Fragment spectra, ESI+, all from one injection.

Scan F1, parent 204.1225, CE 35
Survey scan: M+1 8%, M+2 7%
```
(60.080,13) (C3H10N+ loss of C6H8O4)
(85.028,100) (C4H5O2+ loss of C5H13NO2)
(145.049,6) (C6H9O4+ loss of C3H9N)
(204.122,14) (C9H18NO4+ (precursor))
```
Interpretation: Ion formula C9H18NO4+; adduct and structure open. Class: Carboxylic acids and derivatives. Estimated probability 1.00. Retention 383 s.

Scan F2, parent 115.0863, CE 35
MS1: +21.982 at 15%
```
(70.065,43) (C4H8N+ loss of CH3NO)
(71.049,21) (C4H7O+ loss of CH4N2)
(93.935,13)
(97.076,19) (C5H9N2+ loss of H2O)
(98.060,37) (C5H8NO+ loss of NH3)
(112.032,11)
(115.086,100) (C5H11N2O+ (precursor))
```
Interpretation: Ion formula C5H11N2O+; adduct and structure open. Estimated probability 0.99. Retention 382 s.

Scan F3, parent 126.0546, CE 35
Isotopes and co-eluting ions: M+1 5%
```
(53.038,7) (C4H5+ loss of C2H3NO2)
(54.034,4) (C3H4N+ loss of C3H4O2)
(55.018,3) (C3H3O+ loss of C3H5NO)
(55.054,2) (C4H7+ loss of C2HNO2)
(56.049,5) (C3H6N+ loss of C3H2O2)
(56.964,2)
(57.033,1) (C3H5O+ loss of C3H3NO)
(70.065,3) (C4H8N+ loss of C2O2)
(71.012,7) (C3H3O2+ loss of C3H5N)
(80.049,5) (C5H6N+ loss of CH2O2)
(81.033,5) (C5H5O+ loss of CH3NO)
(84.959,2)
(102.970,1)
(108.044,4) (C6H6NO+ loss of H2O)
(109.028,2) (C6H5O2+ loss of NH3)
(114.896,1)
(126.054,100) (C6H8NO2+ (precursor))
```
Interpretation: Ion formula C6H8NO2+; adduct and structure open. May be an in-source fragment. Estimated probability 1.00. Retention 381 s.

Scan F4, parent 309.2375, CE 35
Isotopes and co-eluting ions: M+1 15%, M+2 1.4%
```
(59.049,4) (C3H7O+)
(84.080,10) (C5H10N+)
(102.091,5) (C5H12NO+)
(142.122,9) (C8H16NO+ loss of C6H17NO4)
(160.133,100) (C8H18NO2+ loss of C6H15NO3)
```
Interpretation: Ion C14H33N2O5+, likely [M+H]+ of C14H32N2O5; structure open. Class: Organonitrogen compounds. Estimated probability 0.96. Retention 389 s.
Chance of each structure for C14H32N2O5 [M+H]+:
- CC(O)CN(CC[N+]([O-])(CC(C)O)CC(C)O)CC(C)O (in silico) 0.12
- CC(O)CN(CCN(CC(C)O)CC(O)CO)CC(C)O (in silico) 0.06
- something else 0.82

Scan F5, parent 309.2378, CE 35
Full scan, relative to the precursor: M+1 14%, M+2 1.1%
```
(59.049,5) (C3H7O+)
(84.080,7) (C5H10N+)
(102.091,5) (C5H12NO+)
(142.122,11) (C8H16NO+ loss of C6H17NO4)
(160.133,100) (C8H18NO2+ loss of C6H15NO3)
```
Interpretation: Ion C14H33N2O5+, likely [M+H]+ of C14H32N2O5; structure open. Class: Organonitrogen compounds. Estimated probability 0.96. Retention 386 s.
Chance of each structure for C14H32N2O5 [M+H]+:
- CC(O)CN(CC[N+]([O-])(CC(C)O)CC(C)O)CC(C)O (in silico) 0.12
- CC(O)CN(CCN(CC(C)O)CC(O)CO)CC(C)O (in silico) 0.06
- something else 0.82

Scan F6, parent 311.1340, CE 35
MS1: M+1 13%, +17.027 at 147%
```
(65.991,10)
(70.065,100) (C4H8N+)
(127.086,32) (C6H11N2O+ loss of C7H8N2O4)
(155.080,22) (C7H11N2O2+ loss of C6H8N2O3)
(160.133,20)
(183.076,63) (C8H11N2O3+ loss of C5H8N2O2)
(197.206,12)
(254.112,22) (C11H16N3O4+ loss of C2H3NO)
```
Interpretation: Ion formula C13H19N4O5+; adduct and structure open. Estimated probability 0.98. Retention 391 s.

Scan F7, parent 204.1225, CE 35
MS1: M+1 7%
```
(60.080,11) (C3H10N+ protonated trimethylamine)
(85.028,100) (C4H5O2+ acylcarnitine marker)
(145.049,6) (C6H9O4+ loss of C3H9N)
(204.122,17) (C9H18NO4+ (precursor))
```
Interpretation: Level 2: Acetylcarnitine | C9H17NO4 | [M+H]+ | CC(=O)OC(CC(=O)[O-])C[N+](C)(C)C Lipid shorthand: CAR 2:0. Isomers are not excluded. Compound class: Lipids and lipid-like molecules / Fatty Acyls. Retention 380 s.

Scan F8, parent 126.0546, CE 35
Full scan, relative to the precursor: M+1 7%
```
(52.055,1)
(53.038,8) (C4H5+ loss of C2H3NO2)
(54.034,5) (C3H4N+ loss of C3H4O2)
(55.018,2) (C3H3O+ loss of C3H5NO)
(55.054,2) (C4H7+ loss of C2HNO2)
(56.049,7) (C3H6N+ loss of C3H2O2)
(56.051,1)
(57.033,1) (C3H5O+ loss of C3H3NO)
(60.060,1)
(70.065,3) (C4H8N+ loss of C2O2)
(71.012,8) (C3H3O2+ loss of C3H5N)
(80.049,6) (C5H6N+ loss of CH2O2)
(81.033,5) (C5H5O+ loss of CH3NO)
(84.959,2)
(98.060,2) (C5H8NO+ loss of CO)
(108.044,4) (C6H6NO+ loss of H2O)
(109.028,2) (C6H5O2+ loss of NH3)
(115.936,1)
(126.054,100) (C6H8NO2+ (precursor))
```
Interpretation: Ion formula C6H8NO2+; adduct and structure open. May be an in-source fragment. Estimated probability 1.00. Retention 378 s.

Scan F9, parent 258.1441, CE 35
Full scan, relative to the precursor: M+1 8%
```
(70.065,100) (C4H8N+ loss of C7H12N2O4)
(74.060,7) (C3H8NO+ loss of C8H12N2O3)
(86.096,7) (C5H12N+ loss of C6H8N2O4)
(123.121,6)
(130.158,5) (C8H20N+ loss of C3N2O4)
(141.102,25) (C7H13N2O+ loss of C4H7NO3)
(144.836,5)
(145.948,5)
(169.097,11) (C8H13N2O2+ loss of C3H7NO2)
(231.099,4)
```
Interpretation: Ion C11H20N3O4+, likely [M+H]+ of C11H19N3O4; structure open. Class: Carboxylic acids and derivatives. Estimated probability 0.98. Retention 380 s.
Chance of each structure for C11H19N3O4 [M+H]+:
- Pro-Ala-Ala, CC(NC(=O)C(C)NC(=O)C1CCCN1)C(=O)O 0.46
- something else 0.54

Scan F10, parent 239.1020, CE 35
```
(70.065,29) (C4H8N+ loss of C7H7NO4)
(89.059,100) (C4H9O2+ loss of C7H6N2O2)
(98.060,83) (C5H8NO+ loss of C6H7NO3)
(126.055,22) (C6H8NO2+ loss of C5H7NO2)
(133.085,24)
(160.067,13)
(166.806,14)
```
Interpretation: Ion formula C11H15N2O4+; adduct and structure open. Class: Carboxylic acids and derivatives. Estimated probability 0.99. Retention 379 s.
Chance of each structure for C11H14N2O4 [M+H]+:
- 2-[[2-(2-oxopyrrolidin-1-yl)acetyl]amino]pent-4-ynoic acid, C#CCC(NC(=O)CN1CCCC1=O)C(=O)O 0.37
- C#CCN(CC(=O)O)C(=O)CN1CCCC1=O 0.13
- Dietziamide C, CC1NC(=O)C(CC2=C(O)C(C)NC2=O)=C1O 0.03
- something else 0.47

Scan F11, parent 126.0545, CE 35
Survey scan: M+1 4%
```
(50.064,1)
(52.057,1)
(53.038,9) (C4H5+ loss of C2H3NO2)
(54.034,4) (C3H4N+ loss of C3H4O2)
(55.018,3) (C3H3O+ loss of C3H5NO)
(55.054,2) (C4H7+ loss of C2HNO2)
(56.049,9) (C3H6N+ loss of C3H2O2)
(56.964,1)
(57.033,3) (C3H5O+ loss of C3H3NO)
(58.065,1)
(70.065,4) (C4H8N+ loss of C2O2)
(71.012,8) (C3H3O2+ loss of C3H5N)
(80.049,6) (C5H6N+ loss of CH2O2)
(81.033,5) (C5H5O+ loss of CH3NO)
(84.959,2)
(98.059,1) (C5H8NO+ loss of CO)
(108.044,4) (C6H6NO+ loss of H2O)
(126.054,100) (C6H8NO2+ (precursor))
```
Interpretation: Ion C6H8NO2+, likely [M+H]+ of C6H7NO2; structure open. Estimated probability 0.98. Retention 384 s.
Chance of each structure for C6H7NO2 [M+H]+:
- 2-methyl-4H-1,4-oxazepin-5-one, CC1=CNC(=O)C=CO1 0.06
- Cc1occc(=O)c1N (in silico) 0.04
- Cc1c(N)occc1=O (in silico) 0.03
- something else 0.87

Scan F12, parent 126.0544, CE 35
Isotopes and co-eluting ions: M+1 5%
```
(51.007,1)
(53.038,8) (C4H5+ loss of C2H3NO2)
(54.034,5) (C3H4N+ loss of C3H4O2)
(55.018,2) (C3H3O+ loss of C3H5NO)
(55.054,4) (C4H7+ loss of C2HNO2)
(56.049,7) (C3H6N+ loss of C3H2O2)
(56.964,1)
(58.065,1)
(68.997,2) (C3HO2+ loss of C3H7N)
(70.065,4) (C4H8N+ loss of C2O2)
(71.012,7) (C3H3O2+ loss of C3H5N)
(80.049,3) (C5H6N+ loss of CH2O2)
(81.033,6) (C5H5O+ loss of CH3NO)
(84.959,3)
(98.060,3) (C5H8NO+ loss of CO)
(99.871,1)
(105.053,1)
(108.044,6) (C6H6NO+ loss of H2O)
(109.028,3) (C6H5O2+ loss of NH3)
(114.026,1)
(118.941,1)
(126.054,100) (C6H8NO2+ (precursor))
```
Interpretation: Ion C6H8NO2+, likely [M+H]+ of C6H7NO2; structure open. Estimated probability 0.97. Retention 387 s.
Chance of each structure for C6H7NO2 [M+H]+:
- 2-methyl-4H-1,4-oxazepin-5-one, CC1=CNC(=O)C=CO1 0.06
- Cc1occc(=O)c1N (in silico) 0.04
- Cc1c(N)occc1=O (in silico) 0.03
- something else 0.87

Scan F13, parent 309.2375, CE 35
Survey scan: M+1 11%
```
(59.049,5) (C3H7O+)
(84.080,7) (C5H10N+)
(102.091,4) (C5H12NO+)
(142.122,10) (C8H16NO+ loss of C6H17NO4)
(160.133,100) (C8H18NO2+ loss of C6H15NO3)
```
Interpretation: Ion formula C14H33N2O5+; adduct and structure open. Class: Organonitrogen compounds. Estimated probability 1.00. Retention 380 s.

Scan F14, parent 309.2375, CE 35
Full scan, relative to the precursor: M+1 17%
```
(59.049,5) (C3H7O+)
(84.080,10) (C5H10N+)
(102.091,6) (C5H12NO+)
(142.122,11) (C8H16NO+ loss of C6H17NO4)
(160.133,100) (C8H18NO2+ loss of C6H15NO3)
```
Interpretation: Ion C14H33N2O5+, likely [M+H]+ of C14H32N2O5; structure open. Class: Organonitrogen compounds. Estimated probability 0.96. Retention 383 s.
Chance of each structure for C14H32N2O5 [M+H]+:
- CC(O)CN(CC[N+]([O-])(CC(C)O)CC(C)O)CC(C)O (in silico) 0.12
- CC(O)CN(CCN(CC(C)O)CC(O)CO)CC(C)O (in silico) 0.06
- something else 0.82

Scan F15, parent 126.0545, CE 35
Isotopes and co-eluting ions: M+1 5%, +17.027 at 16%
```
(53.038,8) (C4H5+ loss of C2H3NO2)
(54.034,3) (C3H4N+ loss of C3H4O2)
(55.018,2) (C3H3O+ loss of C3H5NO)
(55.054,3) (C4H7+ loss of C2HNO2)
(56.049,5) (C3H6N+ loss of C3H2O2)
(56.965,2)
(57.033,2) (C3H5O+ loss of C3H3NO)
(70.065,2) (C4H8N+ loss of C2O2)
(71.012,6) (C3H3O2+ loss of C3H5N)
(71.014,2)
(80.049,4) (C5H6N+ loss of CH2O2)
(81.033,6) (C5H5O+ loss of CH3NO)
(84.959,4)
(98.060,2) (C5H8NO+ loss of CO)
(108.044,3) (C6H6NO+ loss of H2O)
(109.028,2) (C6H5O2+ loss of NH3)
(126.054,100) (C6H8NO2+ (precursor))
```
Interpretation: Ion C6H8NO2+, likely [M+H]+ of C6H7NO2; structure open. Estimated probability 0.98. Retention 393 s.
Chance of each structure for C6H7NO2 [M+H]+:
- 2-methyl-4H-1,4-oxazepin-5-one, CC1=CNC(=O)C=CO1 0.06
- Cc1occc(=O)c1N (in silico) 0.04
- Cc1c(N)occc1=O (in silico) 0.03
- something else 0.87

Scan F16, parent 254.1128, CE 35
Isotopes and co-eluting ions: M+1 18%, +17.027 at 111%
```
(70.065,40) (C4H8N+ loss of C7H8N2O4)
(87.044,16) (C4H7O2+ loss of C7H9N3O2)
(98.060,100) (C5H8NO+ loss of C6H8N2O3)
(117.121,8)
(126.054,29) (C6H8NO2+ loss of C5H8N2O2)
(143.081,21) (C6H11N2O2+ loss of C5H5NO2)
(153.131,9)
(211.763,9)
```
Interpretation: Ion formula C11H16N3O4+; adduct and structure open. Class: Carboxylic acids and derivatives. Estimated probability 1.00. Retention 379 s.

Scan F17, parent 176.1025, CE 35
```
(63.889,12)
(72.055,10)
(85.028,19) (C4H5O2+ loss of C2H9N3O)
(116.081,25) (C4H10N3O+ loss of C2H4O2)
(117.054,100) (C5H9O3+ loss of CH5N3)
(118.086,15) (C5H12NO2+ loss of CH2N2O)
(134.080,25) (C5H12NO3+ loss of CH2N2)
(136.011,10)
(176.102,68) (C6H14N3O3+ (precursor))
```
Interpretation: Ion C6H14N3O3+, likely [M+H]+ of C6H13N3O3; structure open. Estimated probability 0.97. Retention 378 s.
Chance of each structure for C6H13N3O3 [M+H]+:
- COC(=O)C(O)CCN=C(N)N (in silico) 0.10
- something else 0.90

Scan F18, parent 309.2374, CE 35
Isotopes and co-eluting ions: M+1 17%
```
(59.049,4) (C3H7O+)
(84.080,10) (C5H10N+)
(102.091,6) (C5H12NO+)
(142.122,11) (C8H16NO+ loss of C6H17NO4)
(160.133,100) (C8H18NO2+ loss of C6H15NO3)
```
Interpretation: Ion C14H33N2O5+, likely [M+H]+ of C14H32N2O5; structure open. Class: Organonitrogen compounds. Estimated probability 0.96. Retention 392 s.
Chance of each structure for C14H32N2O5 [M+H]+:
- CC(O)CN(CC[N+]([O-])(CC(C)O)CC(C)O)CC(C)O (in silico) 0.12
- CC(O)CN(CCN(CC(C)O)CC(O)CO)CC(C)O (in silico) 0.06
- something else 0.82

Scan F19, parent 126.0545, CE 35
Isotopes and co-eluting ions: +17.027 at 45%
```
(53.038,9) (C4H5+ loss of C2H3NO2)
(54.034,2) (C3H4N+ loss of C3H4O2)
(55.054,2) (C4H7+ loss of C2HNO2)
(56.049,6) (C3H6N+ loss of C3H2O2)
(56.965,2)
(57.033,2) (C3H5O+ loss of C3H3NO)
(63.047,1)
(68.997,2) (C3HO2+ loss of C3H7N)
(70.065,3) (C4H8N+ loss of C2O2)
(71.012,10) (C3H3O2+ loss of C3H5N)
(80.049,5) (C5H6N+ loss of CH2O2)
(81.033,8) (C5H5O+ loss of CH3NO)
(84.959,3)
(108.044,5) (C6H6NO+ loss of H2O)
(109.028,3) (C6H5O2+ loss of NH3)
(112.072,1)
(117.905,2)
(126.054,100) (C6H8NO2+ (precursor))
```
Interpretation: Ion C6H8NO2+, likely [M+H]+ of C6H7NO2; structure open. Estimated probability 0.97. Retention 390 s.
Chance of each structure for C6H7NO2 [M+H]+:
- 2-methyl-4H-1,4-oxazepin-5-one, CC1=CNC(=O)C=CO1 0.06
- Cc1occc(=O)c1N (in silico) 0.04
- Cc1c(N)occc1=O (in silico) 0.03
- something else 0.87

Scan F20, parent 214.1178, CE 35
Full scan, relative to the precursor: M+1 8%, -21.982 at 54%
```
(56.049,21) (C3H6N+ loss of C6H10N2O3)
(70.065,13) (C4H8N+ loss of C5H8N2O3)
(86.060,100) (C4H8NO+ loss of C5H8N2O2)
(94.065,33) (C6H8N+ loss of C3H8N2O3)
(101.070,52) (C4H9N2O+ loss of C5H7NO2)
(112.075,91) (C6H10NO+ loss of C3H6N2O2)
(143.171,12)
(214.118,62) (C9H16N3O3+ (precursor))
```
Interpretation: Best ion formula, uncertain: C9H16N3O3+. Class: Carboxylic acids and derivatives. Estimated probability 0.89. Retention 387 s.

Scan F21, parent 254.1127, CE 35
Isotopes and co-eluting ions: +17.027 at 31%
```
(70.065,100) (C4H8N+ loss of C7H8N2O4)
(87.044,6) (C4H7O2+ loss of C7H9N3O2)
(98.060,13) (C5H8NO+ loss of C6H8N2O3)
(112.086,24) (C5H10N3+ loss of C6H6O4)
(126.055,5) (C6H8NO2+ loss of C5H8N2O2)
(155.081,6) (C7H11N2O2+ loss of C4H5NO2)
(183.076,8) (C8H11N2O3+ loss of C3H5NO)
```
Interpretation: Best ion formula, uncertain: C11H16N3O4+. Estimated probability 0.71. Retention 390 s.

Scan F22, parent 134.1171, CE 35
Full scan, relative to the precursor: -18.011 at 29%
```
(56.049,15) (C3H6N+ loss of C3H10O2)
(58.065,18) (C3H8N+ loss of C3H8O2)
(59.049,10) (C3H7O+ loss of C3H9NO)
(66.998,6)
(69.914,6)
(70.065,9) (C4H8N+ loss of C2H8O2)
(78.101,8)
(81.069,6) (C6H9+ loss of 2 H2O + NH3)
(98.096,100) (C6H12N+ loss of 2 H2O)
(104.882,5)
(115.978,6)
(116.107,19) (C6H14NO+ loss of H2O)
(129.135,5)
(134.117,29) (C6H16NO2+ (precursor))
```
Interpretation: C6H15NO2, [M+H]+: Diisopropanolamine or an isomer (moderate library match). CC(O)CNCC(C)O. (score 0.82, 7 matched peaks). Retention 384 s.

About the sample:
Sample origin: Homo sapiens
Acquired on: Obitrap ID-X Tribrid
This injection: clinical group: deceased body donor; method: HILIC, positive ESI, metabolomics; material: tibial bone; decomposition stage: Skeletonised; time: 834 days post-mortem
Title: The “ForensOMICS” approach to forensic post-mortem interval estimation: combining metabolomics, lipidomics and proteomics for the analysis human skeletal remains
